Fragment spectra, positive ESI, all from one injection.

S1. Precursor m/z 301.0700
strong (>30%): 217.0487 [C12H9O4+ (C4H4O2 lost)] 259.0591 [C14H11O5+ (C2H2O lost)]
medium (5-30%): 283.0603 [C16H11O5+ (H2O lost)] 301.0692 [precursor]
weak (<5%): 131.0685 160.0293 189.0533 [C11H9O3+] 293.0682
Result: Ion formula C16H13O6+; adduct and structure open. Eluted at 1802 s.

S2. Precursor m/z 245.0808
strong (>30%): 199.0747 [C13H11O2+ (CH2O2 lost)] 227.0694 [C14H11O3+ (H2O lost)] 245.0798 [precursor]
medium (5-30%): 83.0496 [C5H7O+] 171.0800 [C12H11O+ (C2H2O3 lost)] 181.0641 [C13H9O+ (CH2O2 + H2O lost)] 185.0591 [C12H9O2+ (C2H4O2 lost)] 209.0587 [C14H9O2+ (2 H2O lost)] 217.0851 [C13H13O3+ (CO lost)]
weak (<5%): 160.0514
Result: Ion formula C14H13O4+; adduct and structure open. Eluted at 1797 s.

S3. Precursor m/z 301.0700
strong (>30%): 217.0486 [C12H9O4+ (C4H4O2 lost)] 259.0594 [C14H11O5+ (C2H2O lost)]
medium (5-30%): 130.0653 131.0683 283.0587 [C16H11O5+ (H2O lost)] 301.0700 [precursor]
weak (<5%): 132.1287 241.0483 [C14H9O4+ (C2H4O2 lost)]
Result: Ion formula C16H13O6+; adduct and structure open. Eluted at 1804 s.

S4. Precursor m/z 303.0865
strong (>30%): 215.0695 [C13H11O3+ (C3H4O3 lost)] 261.0748 [C14H13O5+ (C2H2O lost)]
medium (5-30%): 187.0746 [C12H11O2+] 243.0641 [C14H11O4+ (C2H4O2 lost)]
weak (<5%): 285.0745 [C16H13O5+ (H2O lost)] 303.0853 [precursor]
Result: C16H15O6+; most likely C16H14O6 as [M+H]+. No structure assigned. Eluted at 1803 s.

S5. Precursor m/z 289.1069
strong (>30%): 187.0748 [C12H11O2+] 201.0903 [C13H13O2+ (C3H4O3 lost)] 229.0850 [C14H13O3+ (C2H4O2 lost)] 271.0956 [C16H15O4+ (H2O lost)] 289.1059 [precursor]
medium (5-30%): 175.0748 [C11H11O2+] 225.0904 [C15H13O2+ (CH2O2 + H2O lost)] 227.0694 [C14H11O3+ (C2H6O2 lost)] 243.1004 [C15H15O3+ (CH2O2 lost)] 253.0849 [C16H13O3+ (2 H2O lost)]
Result: Ion formula C16H17O5+; adduct and structure open. Eluted at 1803 s.

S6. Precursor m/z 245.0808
strong (>30%): 199.0747 [C13H11O2+ (CH2O2 lost)] 227.0693 [C14H11O3+ (H2O lost)] 245.0799 [precursor]
medium (5-30%): 171.0799 [C12H11O+ (C2H2O3 lost)] 181.0640 [C13H9O+ (CH2O2 + H2O lost)] 185.0591 [C12H9O2+ (C2H4O2 lost)] 217.0851 [C13H13O3+ (CO lost)]
weak (<5%): 83.0496 [C5H7O+] 160.0514 209.0586 [C14H9O2+ (2 H2O lost)]
Result: Ion formula C14H13O4+; adduct and structure open. Eluted at 1804 s.

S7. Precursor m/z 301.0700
strong (>30%): 217.0486 [C12H9O4+ (C4H4O2 lost)] 259.0594 [C14H11O5+ (C2H2O lost)]
medium (5-30%): 189.0525 283.0600 [C16H11O5+ (H2O lost)] 301.0710 [precursor]
weak (<5%): 68.9939 92.8951 143.9373 236.7319
Result: Ion formula C16H13O6+; adduct and structure open. Eluted at 1798 s.

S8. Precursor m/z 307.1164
strong (>30%): 201.0903 [C13H13O2+] 229.0851 [C14H13O3+ (C2H6O3 lost)] 253.0849 [C16H13O3+ (3 H2O lost)] 271.0954 [C16H15O4+ (2 H2O lost)] 289.1058 [C16H17O5+ (H2O lost)]
medium (5-30%): 175.0748 [C11H11O2+] 187.0747 [C12H11O2+] 203.0695 [C12H11O3+] 243.1005 [C15H15O3+ (CH2O2 + H2O lost)] 245.0800 [C14H13O4+ (C2H6O2 lost)]
Result: C16H19O6+; most likely C16H18O6 as [M+H]+. No structure assigned. Eluted at 1797 s.
Ranked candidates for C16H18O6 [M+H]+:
0.11 Fogacin, CC1OC(CC(=O)O)Cc2cc3c(c(O)c21)C(=O)CCC3O
0.89 something else

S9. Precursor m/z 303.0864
strong (>30%): 215.0694 [C13H11O3+ (C3H4O3 lost)] 261.0748 [C14H13O5+ (C2H2O lost)]
medium (5-30%): 187.0748 [C12H11O2+] 243.0640 [C14H11O4+ (C2H4O2 lost)] 285.0747 [C16H13O5+ (H2O lost)]
weak (<5%): 303.0855 [precursor]
Result: C16H15O6+; most likely C16H14O6 as [M+H]+. No structure assigned. Eluted at 1800 s.

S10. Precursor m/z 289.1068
strong (>30%): 175.0748 [C11H11O2+] 187.0748 [C12H11O2+] 201.0903 [C13H13O2+ (C3H4O3 lost)] 229.0851 [C14H13O3+ (C2H4O2 lost)] 271.0953 [C16H15O4+ (H2O lost)] 289.1058 [precursor]
medium (5-30%): 203.0695 [C12H11O3+ (C4H6O2 lost)] 227.0698 [C14H11O3+ (C2H6O2 lost)] 243.1005 [C15H15O3+ (CH2O2 lost)] 253.0849 [C16H13O3+ (2 H2O lost)]
Result: Ion formula C16H17O5+; adduct and structure open. Eluted at 1798 s.

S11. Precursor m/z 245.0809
strong (>30%): 199.0747 [C13H11O2+ (CH2O2 lost)] 227.0694 [C14H11O3+ (H2O lost)] 245.0798 [precursor]
medium (5-30%): 83.0496 [C5H7O+] 171.0799 [C12H11O+ (C2H2O3 lost)] 181.0641 [C13H9O+ (CH2O2 + H2O lost)] 185.0591 [C12H9O2+ (C2H4O2 lost)] 217.0851 [C13H13O3+ (CO lost)]
weak (<5%): 160.0513 209.0589 [C14H9O2+ (2 H2O lost)]
Result: Ion formula C14H13O4+; adduct and structure open. Eluted at 1798 s.

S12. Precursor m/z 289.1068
strong (>30%): 175.0748 [C11H11O2+] 187.0747 [C12H11O2+] 201.0903 [C13H13O2+ (C3H4O3 lost)] 229.0850 [C14H13O3+ (C2H4O2 lost)] 271.0954 [C16H15O4+ (H2O lost)] 289.1057 [precursor]
medium (5-30%): 225.0902 [C15H13O2+ (CH2O2 + H2O lost)] 227.0697 [C14H11O3+ (C2H6O2 lost)] 243.1008 [C15H15O3+ (CH2O2 lost)] 253.0850 [C16H13O3+ (2 H2O lost)]
Result: Ion formula C16H17O5+; adduct and structure open. Eluted at 1800 s.

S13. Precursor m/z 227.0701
strong (>30%): 199.0747 [C13H11O2+ (CO lost)] 227.0693 [precursor]
medium (5-30%): 69.0705 111.0805 143.0335 153.0542 171.0644 171.0798 [C12H11O+ (C2O2 lost)] 181.0640 [C13H9O+ (CH2O2 lost)] 209.1159
Result: Ion formula C14H11O3+; adduct and structure open. Eluted at 1800 s.

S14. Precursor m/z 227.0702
strong (>30%): 199.0748 [C13H11O2+ (CO lost)] 227.0694 [precursor]
medium (5-30%): 111.0806 143.0336 153.0542 171.0647 171.0799 [C12H11O+ (C2O2 lost)] 181.0640 [C13H9O+ (CH2O2 lost)] 209.0595 [C14H9O2+ (H2O lost)] 209.1162
Result: Ion formula C14H11O3+; adduct and structure open. Eluted at 1805 s.

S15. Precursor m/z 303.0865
strong (>30%): 215.0694 [C13H11O3+ (C3H4O3 lost)] 261.0748 [C14H13O5+ (C2H2O lost)]
medium (5-30%): 187.0746 [C12H11O2+] 243.0643 [C14H11O4+ (C2H4O2 lost)]
weak (<5%): 285.0750 [C16H13O5+ (H2O lost)] 303.0858 [precursor]
Result: C16H15O6+; most likely C16H14O6 as [M+H]+. No structure assigned. Eluted at 1799 s.

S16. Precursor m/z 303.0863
strong (>30%): 215.0694 [C13H11O3+ (C3H4O3 lost)] 261.0748 [C14H13O5+ (C2H2O lost)]
medium (5-30%): 187.0746 [C12H11O2+] 243.0641 [C14H11O4+ (C2H4O2 lost)]
weak (<5%): 285.0749 [C16H13O5+ (H2O lost)] 303.0853 [precursor]
Result: C16H15O6+; most likely C16H14O6 as [M+H]+. No structure assigned. Eluted at 1804 s.

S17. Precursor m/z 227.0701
strong (>30%): 199.0747 [C13H11O2+ (CO lost)] 227.0694 [precursor]
medium (5-30%): 69.0706 111.0804 143.0329 153.0540 171.0647 171.0798 [C12H11O+ (C2O2 lost)] 181.0639 [C13H9O+ (CH2O2 lost)] 209.0580
Result: Ion formula C14H11O3+; adduct and structure open. Eluted at 1803 s.

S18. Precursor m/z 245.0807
strong (>30%): 199.0747 [C13H11O2+ (CH2O2 lost)] 227.0693 [C14H11O3+ (H2O lost)] 245.0798 [precursor]
medium (5-30%): 83.0496 [C5H7O+] 171.0798 [C12H11O+ (C2H2O3 lost)] 181.0641 [C13H9O+ (CH2O2 + H2O lost)] 185.0591 [C12H9O2+ (C2H4O2 lost)] 217.0851 [C13H13O3+ (CO lost)]
weak (<5%): 160.0514 209.0589 [C14H9O2+ (2 H2O lost)]
Result: Ion formula C14H13O4+; adduct and structure open. Eluted at 1801 s.

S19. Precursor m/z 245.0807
strong (>30%): 199.0747 [C13H11O2+ (CH2O2 lost)] 227.0694 [C14H11O3+ (H2O lost)] 245.0798 [precursor]
medium (5-30%): 83.0496 [C5H7O+] 171.0798 [C12H11O+ (C2H2O3 lost)] 181.0641 [C13H9O+ (CH2O2 + H2O lost)] 185.0591 [C12H9O2+ (C2H4O2 lost)] 217.0852 [C13H13O3+ (CO lost)]
weak (<5%): 160.0515 209.0589
Result: Ion formula C14H13O4+; adduct and structure open. Eluted at 1799 s.

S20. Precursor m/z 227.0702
strong (>30%): 199.0747 [C13H11O2+ (CO lost)] 227.0695 [precursor]
medium (5-30%): 69.0705 111.0806 143.0336 153.0542 171.0647 171.0799 [C12H11O+ (C2O2 lost)] 181.0639 [C13H9O+ (CH2O2 lost)] 209.1162
Result: Ion formula C14H11O3+; adduct and structure open. Eluted at 1802 s.

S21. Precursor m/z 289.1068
strong (>30%): 187.0747 [C12H11O2+] 201.0903 [C13H13O2+ (C3H4O3 lost)] 229.0851 [C14H13O3+ (C2H4O2 lost)] 271.0953 [C16H15O4+ (H2O lost)] 289.1058 [precursor]
medium (5-30%): 175.0747 [C11H11O2+] 225.0904 [C15H13O2+ (CH2O2 + H2O lost)] 227.0695 [C14H11O3+ (C2H6O2 lost)] 243.1009 [C15H15O3+ (CH2O2 lost)] 253.0850 [C16H13O3+ (2 H2O lost)]
Result: Ion formula C16H17O5+; adduct and structure open. Eluted at 1804 s.

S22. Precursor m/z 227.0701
strong (>30%): 199.0747 [C13H11O2+ (CO lost)] 227.0693 [precursor]
medium (5-30%): 69.0705 111.0804 143.0334 153.0541 171.0645 171.0799 [C12H11O+ (C2O2 lost)] 181.0638 [C13H9O+ (CH2O2 lost)] 209.1163
Result: Ion formula C14H11O3+; adduct and structure open. Eluted at 1801 s.

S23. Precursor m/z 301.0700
strong (>30%): 217.0487 [C12H9O4+ (C4H4O2 lost)] 259.0592 [C14H11O5+ (C2H2O lost)]
medium (5-30%): 189.0548 [C11H9O3+] 283.0599 [C16H11O5+ (H2O lost)] 301.0692 [precursor]
weak (<5%): 130.0651 131.0681 191.0707 283.0927
Result: Ion formula C16H13O6+; adduct and structure open. Eluted at 1803 s.

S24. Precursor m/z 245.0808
strong (>30%): 199.0747 [C13H11O2+ (CH2O2 lost)] 227.0694 [C14H11O3+ (H2O lost)] 245.0798 [precursor]
medium (5-30%): 83.0496 [C5H7O+] 171.0798 [C12H11O+ (C2H2O3 lost)] 181.0640 [C13H9O+ (CH2O2 + H2O lost)] 185.0591 [C12H9O2+ (C2H4O2 lost)] 217.0853 [C13H13O3+ (CO lost)]
weak (<5%): 160.0515 209.0584 [C14H9O2+ (2 H2O lost)]
Result: Ion formula C14H13O4+; adduct and structure open. Eluted at 1802 s.

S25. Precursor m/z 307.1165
strong (>30%): 201.0904 [C13H13O2+] 229.0852 [C14H13O3+ (C2H6O3 lost)] 245.0799 [C14H13O4+ (C2H6O2 lost)] 253.0850 [C16H13O3+ (3 H2O lost)] 271.0955 [C16H15O4+ (2 H2O lost)] 289.1059 [C16H17O5+ (H2O lost)]
medium (5-30%): 175.0748 [C11H11O2+] 187.0748 [C12H11O2+] 243.1008 [C15H15O3+ (CH2O2 + H2O lost)] 247.0956 [C14H15O4+ (C2H4O2 lost)]
Result: C16H19O6+; most likely C16H18O6 as [M+H]+. No structure assigned. Eluted at 1803 s.
Ranked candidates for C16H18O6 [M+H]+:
0.11 Fogacin, CC1OC(CC(=O)O)Cc2cc3c(c(O)c21)C(=O)CCC3O
0.89 something else

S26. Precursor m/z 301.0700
strong (>30%): 217.0487 [C12H9O4+ (C4H4O2 lost)] 259.0589 [C14H11O5+ (C2H2O lost)]
medium (5-30%): 241.0480 [C14H9O4+ (C2H4O2 lost)] 283.0596 [C16H11O5+ (H2O lost)] 301.0702 [precursor]
weak (<5%): 130.0649 131.0690 221.0321
Result: Ion formula C16H13O6+; adduct and structure open. Eluted at 1799 s.

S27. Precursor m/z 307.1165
strong (>30%): 201.0904 [C13H13O2+] 229.0851 [C14H13O3+ (C2H6O3 lost)] 245.0798 [C14H13O4+ (C2H6O2 lost)] 253.0848 [C16H13O3+ (3 H2O lost)] 271.0953 [C16H15O4+ (2 H2O lost)] 289.1058 [C16H17O5+ (H2O lost)]
medium (5-30%): 175.0748 [C11H11O2+] 187.0748 [C12H11O2+] 203.0696 [C12H11O3+] 243.1007 [C15H15O3+ (CH2O2 + H2O lost)]
Result: C16H19O6+; most likely C16H18O6 as [M+H]+. No structure assigned. Eluted at 1801 s.
Ranked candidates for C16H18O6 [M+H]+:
0.11 Fogacin, CC1OC(CC(=O)O)Cc2cc3c(c(O)c21)C(=O)CCC3O
0.89 something else

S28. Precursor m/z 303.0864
strong (>30%): 215.0695 [C13H11O3+ (C3H4O3 lost)] 261.0748 [C14H13O5+ (C2H2O lost)]
medium (5-30%): 187.0746 [C12H11O2+] 243.0641 [C14H11O4+ (C2H4O2 lost)]
weak (<5%): 285.0744 [C16H13O5+ (H2O lost)] 303.0854 [precursor]
Result: Ion formula C16H15O6+; adduct and structure open. Eluted at 1798 s.

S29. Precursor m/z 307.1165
strong (>30%): 201.0904 [C13H13O2+] 229.0851 [C14H13O3+ (C2H6O3 lost)] 245.0799 [C14H13O4+ (C2H6O2 lost)] 253.0849 [C16H13O3+ (3 H2O lost)] 271.0954 [C16H15O4+ (2 H2O lost)] 289.1058 [C16H17O5+ (H2O lost)]
medium (5-30%): 175.0748 [C11H11O2+] 187.0748 [C12H11O2+] 203.0695 [C12H11O3+] 243.1006 [C15H15O3+ (CH2O2 + H2O lost)]
Result: C16H19O6+; most likely C16H18O6 as [M+H]+. No structure assigned. Eluted at 1802 s.
Ranked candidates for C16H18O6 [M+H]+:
0.11 Fogacin, CC1OC(CC(=O)O)Cc2cc3c(c(O)c21)C(=O)CCC3O
0.89 something else

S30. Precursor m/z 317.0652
strong (>30%): 259.0591 [C14H11O5+ (C2H2O2 lost)]
medium (5-30%): 151.0384 [C8H7O3+] 163.0238 [C5H7O6+] 190.0407 228.8290 233.0799 [C13H13O4+ (C3O3 lost)] 235.0596 [C12H11O5+ (C4H2O2 lost)] 273.0744 [C15H13O5+ (CO2 lost)] 301.0683 304.7227
Result: Ion formula C16H13O7+; adduct and structure open. Eluted at 1798 s.

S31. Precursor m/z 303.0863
strong (>30%): 215.0694 [C13H11O3+ (C3H4O3 lost)] 261.0748 [C14H13O5+ (C2H2O lost)]
medium (5-30%): 187.0747 [C12H11O2+] 243.0642 [C14H11O4+ (C2H4O2 lost)]
weak (<5%): 285.0746 [C16H13O5+ (H2O lost)] 303.0849 [precursor]
Result: C16H15O6+; most likely C16H14O6 as [M+H]+. No structure assigned. Eluted at 1801 s.

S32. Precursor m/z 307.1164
strong (>30%): 201.0904 [C13H13O2+] 229.0851 [C14H13O3+ (C2H6O3 lost)] 245.0799 [C14H13O4+ (C2H6O2 lost)] 253.0849 [C16H13O3+ (3 H2O lost)] 271.0954 [C16H15O4+ (2 H2O lost)] 289.1058 [C16H17O5+ (H2O lost)]
medium (5-30%): 175.0747 [C11H11O2+] 187.0747 [C12H11O2+] 203.0695 [C12H11O3+] 243.1007 [C15H15O3+ (CH2O2 + H2O lost)]
Result: C16H19O6+; most likely C16H18O6 as [M+H]+. No structure assigned. Eluted at 1799 s.
Ranked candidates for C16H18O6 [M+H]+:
0.11 Fogacin, CC1OC(CC(=O)O)Cc2cc3c(c(O)c21)C(=O)CCC3O
0.89 something else

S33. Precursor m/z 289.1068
strong (>30%): 187.0748 [C12H11O2+] 201.0902 [C13H13O2+ (C3H4O3 lost)] 229.0851 [C14H13O3+ (C2H4O2 lost)] 271.0954 [C16H15O4+ (H2O lost)] 289.1057 [precursor]
medium (5-30%): 175.0748 [C11H11O2+] 225.0902 [C15H13O2+ (CH2O2 + H2O lost)] 227.0693 [C14H11O3+ (C2H6O2 lost)] 243.1006 [C15H15O3+ (CH2O2 lost)] 253.0850 [C16H13O3+ (2 H2O lost)]
Result: Ion formula C16H17O5+; adduct and structure open. Eluted at 1801 s.

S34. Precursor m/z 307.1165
strong (>30%): 201.0905 [C13H13O2+] 229.0851 [C14H13O3+ (C2H6O3 lost)] 245.0800 [C14H13O4+ (C2H6O2 lost)] 253.0849 [C16H13O3+ (3 H2O lost)] 271.0954 [C16H15O4+ (2 H2O lost)] 289.1058 [C16H17O5+ (H2O lost)]
medium (5-30%): 175.0747 [C11H11O2+] 187.0748 [C12H11O2+] 203.0696 [C12H11O3+] 243.1006 [C15H15O3+ (CH2O2 + H2O lost)]
Result: C16H19O6+; most likely C16H18O6 as [M+H]+. No structure assigned. Eluted at 1798 s.
Ranked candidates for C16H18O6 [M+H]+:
0.11 Fogacin, CC1OC(CC(=O)O)Cc2cc3c(c(O)c21)C(=O)CCC3O
0.89 something else

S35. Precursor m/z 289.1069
strong (>30%): 175.0748 [C11H11O2+] 187.0747 [C12H11O2+] 201.0904 [C13H13O2+ (C3H4O3 lost)] 229.0851 [C14H13O3+ (C2H4O2 lost)] 271.0954 [C16H15O4+ (H2O lost)] 289.1057 [precursor]
medium (5-30%): 203.0694 [C12H11O3+ (C4H6O2 lost)] 227.0696 [C14H11O3+ (C2H6O2 lost)] 243.1005 [C15H15O3+ (CH2O2 lost)] 253.0847 [C16H13O3+ (2 H2O lost)]
Result: Ion formula C16H17O5+; adduct and structure open. Eluted at 1799 s.

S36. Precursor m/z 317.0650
strong (>30%): 259.0592 [C14H11O5+ (C2H2O2 lost)]
medium (5-30%): 57.0073 121.9945 151.0387 [C8H7O3+] 159.9513 273.0748 [C15H13O5+ (CO2 lost)] 301.0703
Result: Ion formula C16H13O7+; adduct and structure open. Eluted at 1799 s.

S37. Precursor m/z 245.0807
strong (>30%): 199.0747 [C13H11O2+ (CH2O2 lost)] 227.0693 [C14H11O3+ (H2O lost)] 245.0799 [precursor]
medium (5-30%): 83.0496 [C5H7O+] 171.0798 [C12H11O+ (C2H2O3 lost)] 181.0640 [C13H9O+ (CH2O2 + H2O lost)] 185.0590 [C12H9O2+ (C2H4O2 lost)] 209.0590 [C14H9O2+ (2 H2O lost)] 217.0852 [C13H13O3+ (CO lost)]
weak (<5%): 160.0515
Result: Ion formula C14H13O4+; adduct and structure open. Eluted at 1803 s.

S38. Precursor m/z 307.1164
strong (>30%): 201.0904 [C13H13O2+] 229.0851 [C14H13O3+ (C2H6O3 lost)] 245.0799 [C14H13O4+ (C2H6O2 lost)] 253.0849 [C16H13O3+ (3 H2O lost)] 271.0954 [C16H15O4+ (2 H2O lost)] 289.1058 [C16H17O5+ (H2O lost)]
medium (5-30%): 187.0748 [C12H11O2+] 203.0695 [C12H11O3+] 243.1007 [C15H15O3+ (CH2O2 + H2O lost)] 247.0956 [C14H15O4+ (C2H4O2 lost)]
Result: C16H19O6+; most likely C16H18O6 as [M+H]+. No structure assigned. Eluted at 1804 s.
Ranked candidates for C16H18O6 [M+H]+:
0.11 Fogacin, CC1OC(CC(=O)O)Cc2cc3c(c(O)c21)C(=O)CCC3O
0.89 something else

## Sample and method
Source: Streptomyces coelicolor
Acquired on: Diones UltiMate 3000
Preparation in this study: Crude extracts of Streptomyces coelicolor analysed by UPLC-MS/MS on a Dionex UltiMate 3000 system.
Title: Streptomyces data August 2019
